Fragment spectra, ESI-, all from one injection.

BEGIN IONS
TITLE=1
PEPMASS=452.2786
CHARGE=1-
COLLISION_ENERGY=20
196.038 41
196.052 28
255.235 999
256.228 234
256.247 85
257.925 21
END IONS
Fragments: 256.228 C15H30NO2-, 255.235 C16H31O2-, 196.038 C5H11NO5P-. [M-H]- of LPE 16:0, C21H44NO7P (rule-based lipid annotation). The spectrum gives chain length, not branching or attachment site. tR 1.9 min.

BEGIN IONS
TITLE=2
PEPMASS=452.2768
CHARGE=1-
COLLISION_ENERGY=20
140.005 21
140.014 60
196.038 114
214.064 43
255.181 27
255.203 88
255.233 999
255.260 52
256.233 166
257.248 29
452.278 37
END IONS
Peaks explained: 255.233 C16H31O2-, 196.038 C5H11NO5P-. Fragments are those of a lysophosphatidylethanolamine. Mass fits LPE 16:0, C21H44NO7P, as [M-H]-. tR 1.9 min.

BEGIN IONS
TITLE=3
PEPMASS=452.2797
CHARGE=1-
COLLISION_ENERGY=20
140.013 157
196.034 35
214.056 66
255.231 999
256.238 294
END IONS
[M-H]- of LPE 16:0, C21H44NO7P (rule-based lipid annotation). tR 1.9 min.

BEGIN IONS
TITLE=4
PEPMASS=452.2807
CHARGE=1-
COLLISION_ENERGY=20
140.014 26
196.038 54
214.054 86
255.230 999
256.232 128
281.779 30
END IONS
LPE 16:0, C21H44NO7P, [M-H]- (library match). The spectrum gives chain length, not branching or attachment site. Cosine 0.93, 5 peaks. tR 1.9 min.

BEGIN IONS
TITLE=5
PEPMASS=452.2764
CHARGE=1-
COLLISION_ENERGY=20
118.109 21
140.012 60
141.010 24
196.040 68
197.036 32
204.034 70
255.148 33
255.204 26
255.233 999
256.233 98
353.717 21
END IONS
Main product ions: 255.233 C16H31O2-, 140.012 C2H7NO4P-. Fragments are those of a lysophosphatidylethanolamine. Mass fits LPE 16:0, C21H44NO7P, as [M-H]-. The spectrum gives chain length, not branching or attachment site. tR 2.0 min.

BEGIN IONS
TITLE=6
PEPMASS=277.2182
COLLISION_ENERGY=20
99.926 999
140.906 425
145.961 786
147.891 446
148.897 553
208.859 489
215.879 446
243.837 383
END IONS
Unknown. tR 2.4 min.

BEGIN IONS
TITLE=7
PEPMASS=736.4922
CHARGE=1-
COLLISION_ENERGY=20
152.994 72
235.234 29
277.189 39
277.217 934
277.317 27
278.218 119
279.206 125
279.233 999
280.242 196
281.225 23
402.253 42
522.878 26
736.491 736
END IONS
Assigned ions: 279.233 C18H31O2-, 277.217 C18H29O2-. C41H71NO8P-; most likely C41H72NO8P as [M-H]-. No structure assigned. Class: Glycerophospholipids. Confidence 0.96. tR 3.3 min.

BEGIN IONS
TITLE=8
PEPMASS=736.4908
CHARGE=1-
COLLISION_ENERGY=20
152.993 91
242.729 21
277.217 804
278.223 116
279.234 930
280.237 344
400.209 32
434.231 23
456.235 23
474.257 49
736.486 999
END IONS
Fragments: 279.234 C18H31O2-, 277.217 C18H29O2-. C41H71NO8P-; most likely C41H72NO8P as [M-H]-. No structure assigned. Confidence 0.96. tR 3.3 min.

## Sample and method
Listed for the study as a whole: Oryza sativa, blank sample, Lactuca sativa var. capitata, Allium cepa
Mass spectrometer: Waters Xevo G2 Q-Tof
Sample: organism: Musa x paradisiaca; tissue: pericarp
Dataset: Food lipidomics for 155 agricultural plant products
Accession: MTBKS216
